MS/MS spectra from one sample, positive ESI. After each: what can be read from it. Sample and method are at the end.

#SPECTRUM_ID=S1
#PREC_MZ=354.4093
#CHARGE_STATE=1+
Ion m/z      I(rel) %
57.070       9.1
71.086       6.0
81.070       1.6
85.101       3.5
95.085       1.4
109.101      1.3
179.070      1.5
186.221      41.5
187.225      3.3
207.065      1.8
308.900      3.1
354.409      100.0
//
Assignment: Ion formula C24H52N+; adduct and structure open. Class: Organonitrogen compounds. (p = 0.99). RT 457 s.
Peaks: 354.409 = C24H52N+ (precursor) | 186.221 = C12H28N+ | 85.101 = C6H13+ | 71.086 = C5H11+ | 57.070 = C4H9+

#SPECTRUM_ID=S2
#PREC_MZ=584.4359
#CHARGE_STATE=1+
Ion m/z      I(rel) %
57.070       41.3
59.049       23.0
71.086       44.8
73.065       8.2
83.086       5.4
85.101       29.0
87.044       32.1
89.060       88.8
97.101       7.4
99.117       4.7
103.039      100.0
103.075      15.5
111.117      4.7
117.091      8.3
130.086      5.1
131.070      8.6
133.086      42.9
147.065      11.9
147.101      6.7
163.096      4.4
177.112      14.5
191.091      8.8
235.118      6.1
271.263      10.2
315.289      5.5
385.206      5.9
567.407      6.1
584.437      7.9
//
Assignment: C29H62NO10+; most likely C29H58O10 as [M+NH4]+. No structure assigned. Class: Carboxylic acids and derivatives. (p = 1.00). RT 458 s.
Peaks: 584.437 = C29H62NO10+ (precursor) | 385.206 = C16H33O10+ | 315.289 = C19H39O3+ | 271.263 = C17H35O2+ | 235.118 = C10H19O6+ | 191.091 = C8H15O5+ | 177.112 = C8H17O4+ | 163.096 = C7H15O4+ | 147.101 = C7H15O3+ | 147.065 = C6H11O4+ | 133.086 = C6H13O3+ | 131.070 = C6H11O3+ | 117.091 = C6H13O2+ | 111.117 = C8H15+ | 103.075 = C5H11O2+ | 103.039 = C4H7O3+ | 99.117 = C7H15+ | 97.101 = C7H13+ | 89.060 = C4H9O2+ | 87.044 = C4H7O2+ | 85.101 = C6H13+ | 83.086 = C6H11+ | 73.065 = C4H9O+ | 71.086 = C5H11+ | 59.049 = C3H7O+ | 57.070 = C4H9+
Chance of each structure for C29H58O10 [M+NH4]+: CCCCCCCCCCCCCOCCOCCOCCOCCOCCOCCOCCOCC(=O)O (50%) | not listed (50%)

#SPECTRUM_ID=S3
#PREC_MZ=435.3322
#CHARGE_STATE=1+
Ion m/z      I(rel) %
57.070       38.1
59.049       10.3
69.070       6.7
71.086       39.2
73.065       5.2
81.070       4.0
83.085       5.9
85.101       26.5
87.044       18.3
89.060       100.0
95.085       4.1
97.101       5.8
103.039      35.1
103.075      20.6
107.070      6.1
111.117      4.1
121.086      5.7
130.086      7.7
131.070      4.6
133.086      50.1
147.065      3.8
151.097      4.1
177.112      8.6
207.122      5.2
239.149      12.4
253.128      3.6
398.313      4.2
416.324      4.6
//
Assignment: C23H47O7+; most likely C23H46O7 as [M+H]+. No structure assigned. (p = 0.94). RT 462 s.
Peaks: 239.149 = C10H23O6+ | 207.122 = C9H19O5+ | 177.112 = C8H17O4+ | 151.097 = C6H15O4+ | 133.086 = C6H13O3+ | 131.070 = C6H11O3+ | 121.086 = C5H13O3+ | 111.117 = C8H15+ | 107.070 = C4H11O3+ | 103.075 = C5H11O2+ | 103.039 = C4H7O3+ | 97.101 = C7H13+ | 95.085 = C7H11+ | 89.060 = C4H9O2+ | 87.044 = C4H7O2+ | 85.101 = C6H13+ | 83.085 = C6H11+ | 73.065 = C4H9O+ | 71.086 = C5H11+ | 69.070 = C5H9+ | 59.049 = C3H7O+ | 57.070 = C4H9+
Chance of each structure for C23H46O7 [M+H]+: CCCCCCCCCCCCCOC(=O)COCCOCCOCCOCCO (26%) | CCCCCCCCCCCCCOCCOCCOCCOCCOCC(=O)O (7%) | not listed (67%)

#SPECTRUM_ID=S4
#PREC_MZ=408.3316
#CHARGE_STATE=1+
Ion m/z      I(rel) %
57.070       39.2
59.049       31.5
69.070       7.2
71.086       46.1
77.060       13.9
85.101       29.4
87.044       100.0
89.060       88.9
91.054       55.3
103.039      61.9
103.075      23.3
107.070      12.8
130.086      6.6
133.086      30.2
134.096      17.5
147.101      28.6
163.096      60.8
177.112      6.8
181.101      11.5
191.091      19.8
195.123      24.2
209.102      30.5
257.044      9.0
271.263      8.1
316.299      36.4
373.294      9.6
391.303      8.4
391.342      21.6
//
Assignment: C21H46NO6+; most likely C21H42O6 as [M+NH4]+. No structure assigned. (p = 0.95). RT 463 s.
Peaks: 373.294 = C21H41O5+ loss of H2O + NH3 | 271.263 = C17H35O2+ | 209.102 = C8H17O6+ | 195.123 = C8H19O5+ | 191.091 = C8H15O5+ | 163.096 = C7H15O4+ | 147.101 = C7H15O3+ | 107.070 = C4H11O3+ | 103.075 = C5H11O2+ | 103.039 = C4H7O3+ | 91.054 = C7H7+ | 87.044 = C4H7O2+ | 85.101 = C6H13+ | 77.060 = C3H9O2+ | 71.086 = C5H11+ | 69.070 = C5H9+ | 59.049 = C3H7O+ | 57.070 = C4H9+
Chance of each structure for C21H42O6 [M+NH4]+: 2-[2-[2-(2-tridecoxyethoxy)ethoxy]ethoxy]acetic acid, CCCCCCCCCCCCCOCCOCCOCCOCC(=O)O (30%) | not listed (70%)

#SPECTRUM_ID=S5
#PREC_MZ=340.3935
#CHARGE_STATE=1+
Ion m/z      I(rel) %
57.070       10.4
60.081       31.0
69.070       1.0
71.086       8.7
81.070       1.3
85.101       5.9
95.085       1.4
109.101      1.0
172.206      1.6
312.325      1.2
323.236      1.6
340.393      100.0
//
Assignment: Ion formula C23H50N+; adduct and structure open. Class: Organonitrogen compounds. (p = 1.00). RT 476 s.
Peaks: 340.393 = C23H50N+ (precursor) | 172.206 = C11H26N+ | 85.101 = C6H13+ | 71.086 = C5H11+ | 60.081 = C3H10N+ | 57.070 = C4H9+
Chance of each structure for C23H50N [M]+: Eicosyltrimethylammonium, CCCCCCCCCCCCCCCCCCCC[N+](C)(C)C (30%) | CC(C)CCCC(C)CCCC(C)CCCC(C)CC[N+](C)(C)C (4%) | not listed (66%)

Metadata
Source given for the study: built environment
MS platform: Q Exactive
Method: C18 positive ESI Q Exactive Plus
Material: metal surface swab
Setting: teaching building
Extract: 50% ethanol
Surface location: water_fountain
Dataset: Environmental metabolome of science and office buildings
